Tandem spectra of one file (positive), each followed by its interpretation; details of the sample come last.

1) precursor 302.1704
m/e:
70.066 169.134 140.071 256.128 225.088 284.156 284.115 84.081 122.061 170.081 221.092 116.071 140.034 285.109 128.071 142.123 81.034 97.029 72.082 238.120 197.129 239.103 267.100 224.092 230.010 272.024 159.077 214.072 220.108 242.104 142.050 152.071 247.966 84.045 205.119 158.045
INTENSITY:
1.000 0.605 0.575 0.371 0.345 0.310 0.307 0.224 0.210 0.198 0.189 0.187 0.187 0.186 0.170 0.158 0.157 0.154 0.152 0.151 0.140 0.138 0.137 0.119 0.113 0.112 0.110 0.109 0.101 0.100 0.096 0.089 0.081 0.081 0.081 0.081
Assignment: C13H24N3O5+; most likely C13H23N3O5 as [M+H]+. No structure assigned. Confidence 0.97. Elutes at 226 s.

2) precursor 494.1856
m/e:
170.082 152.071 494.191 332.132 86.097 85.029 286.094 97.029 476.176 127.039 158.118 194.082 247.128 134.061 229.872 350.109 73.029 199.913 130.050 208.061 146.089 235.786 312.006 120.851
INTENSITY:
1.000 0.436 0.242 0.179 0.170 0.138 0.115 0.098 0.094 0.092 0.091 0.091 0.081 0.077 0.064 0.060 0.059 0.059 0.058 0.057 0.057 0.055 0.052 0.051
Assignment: Ion formula C20H32NO13+; adduct and structure open. Confidence 1.00. Elutes at 227 s.

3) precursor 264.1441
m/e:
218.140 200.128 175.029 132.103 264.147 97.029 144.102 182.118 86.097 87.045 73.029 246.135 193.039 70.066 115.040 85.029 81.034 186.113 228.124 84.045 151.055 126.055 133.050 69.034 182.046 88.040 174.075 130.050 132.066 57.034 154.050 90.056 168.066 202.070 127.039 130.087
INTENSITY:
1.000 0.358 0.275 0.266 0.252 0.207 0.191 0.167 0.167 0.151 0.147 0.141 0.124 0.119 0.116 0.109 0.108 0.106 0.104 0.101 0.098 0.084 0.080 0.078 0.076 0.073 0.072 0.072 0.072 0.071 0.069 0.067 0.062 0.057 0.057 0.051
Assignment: C11H22NO6+; most likely C11H21NO6 as [M+H]+. No structure assigned. Class: Carboxylic acids and derivatives. Confidence 0.94. Elutes at 227 s.
Ranked candidates for C11H21NO6 [M+H]+: CC(C)CC(NCC(=O)C(O)C(O)CO)C(=O)O, p=0.27 | none of these, p=0.73

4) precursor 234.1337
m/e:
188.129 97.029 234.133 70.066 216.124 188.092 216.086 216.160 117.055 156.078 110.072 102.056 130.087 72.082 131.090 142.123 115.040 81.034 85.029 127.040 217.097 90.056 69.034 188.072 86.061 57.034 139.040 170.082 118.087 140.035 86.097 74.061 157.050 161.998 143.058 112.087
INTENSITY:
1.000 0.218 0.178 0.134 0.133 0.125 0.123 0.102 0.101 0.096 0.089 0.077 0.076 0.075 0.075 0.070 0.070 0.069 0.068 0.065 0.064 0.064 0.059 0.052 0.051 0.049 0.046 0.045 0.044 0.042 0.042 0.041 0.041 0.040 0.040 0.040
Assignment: Ion formula C10H20NO5+; adduct and structure open. Class: Carboxylic acids and derivatives. Confidence 1.00. Elutes at 228 s.

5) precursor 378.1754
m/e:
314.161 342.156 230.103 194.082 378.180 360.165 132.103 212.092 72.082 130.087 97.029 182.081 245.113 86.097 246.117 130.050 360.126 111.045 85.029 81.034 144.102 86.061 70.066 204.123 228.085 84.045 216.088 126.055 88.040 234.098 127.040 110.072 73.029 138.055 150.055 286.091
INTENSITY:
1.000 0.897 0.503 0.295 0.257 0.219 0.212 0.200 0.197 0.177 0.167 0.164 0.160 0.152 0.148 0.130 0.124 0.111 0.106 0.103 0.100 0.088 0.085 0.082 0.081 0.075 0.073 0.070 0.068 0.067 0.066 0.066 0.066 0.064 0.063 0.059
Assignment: Best ion formula, uncertain: C16H28NO9+. Confidence 0.72. Elutes at 229 s.

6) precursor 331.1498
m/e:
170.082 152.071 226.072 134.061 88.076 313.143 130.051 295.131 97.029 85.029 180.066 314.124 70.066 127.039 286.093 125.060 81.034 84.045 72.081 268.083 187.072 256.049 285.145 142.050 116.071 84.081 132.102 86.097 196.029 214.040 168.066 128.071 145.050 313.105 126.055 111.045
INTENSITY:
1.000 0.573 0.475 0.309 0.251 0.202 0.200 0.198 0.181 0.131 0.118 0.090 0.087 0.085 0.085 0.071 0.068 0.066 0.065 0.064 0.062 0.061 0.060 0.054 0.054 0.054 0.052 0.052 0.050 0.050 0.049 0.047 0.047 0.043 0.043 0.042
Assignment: Not annotated. Elutes at 230 s.

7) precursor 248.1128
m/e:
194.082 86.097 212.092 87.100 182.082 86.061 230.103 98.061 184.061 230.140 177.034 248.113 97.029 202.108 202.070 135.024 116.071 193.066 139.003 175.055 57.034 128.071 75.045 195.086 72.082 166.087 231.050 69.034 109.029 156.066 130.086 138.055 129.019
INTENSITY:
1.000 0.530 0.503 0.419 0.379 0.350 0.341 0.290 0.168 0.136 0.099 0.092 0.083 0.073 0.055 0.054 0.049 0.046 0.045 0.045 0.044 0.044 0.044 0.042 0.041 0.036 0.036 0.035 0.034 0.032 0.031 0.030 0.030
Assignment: C10H18NO6+; most likely C10H17NO6 as [M+H]+. No structure assigned. Confidence 0.87. Elutes at 231 s.
Ranked candidates for C10H17NO6 [M+H]+: 1-[(2,3,4,5-tetrahydroxyoxan-2-yl)methyl]pyrrolidin-2-one, O=C1CCCN1CC1(O)OCC(O)C(O)C1O, p=0.24 | O=C1CCCN1CC1(O)OC(CO)C(O)C1O (in silico), p=0.09 | none of these, p=0.67

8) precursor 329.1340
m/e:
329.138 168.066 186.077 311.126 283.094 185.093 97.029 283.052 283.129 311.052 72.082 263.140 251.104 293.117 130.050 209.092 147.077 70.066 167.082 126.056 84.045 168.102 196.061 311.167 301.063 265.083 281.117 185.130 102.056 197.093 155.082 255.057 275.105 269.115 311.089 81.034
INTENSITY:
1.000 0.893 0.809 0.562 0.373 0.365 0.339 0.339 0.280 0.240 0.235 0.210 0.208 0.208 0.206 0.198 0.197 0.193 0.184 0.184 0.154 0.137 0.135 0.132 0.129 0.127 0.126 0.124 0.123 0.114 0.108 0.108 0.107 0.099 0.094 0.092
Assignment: No annotation. Elutes at 231 s.

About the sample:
Source given for the study: cereal vinegar sediment (food)
Acquired on: Q Exactive HF-X
This injection: extract: 80% methanol; material: cereal vinegar sediment; method: positive mode, HSS T3, Q Exactive HF-X
Project: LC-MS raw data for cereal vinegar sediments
Tags: cereal vinegar sediment, LC-MS
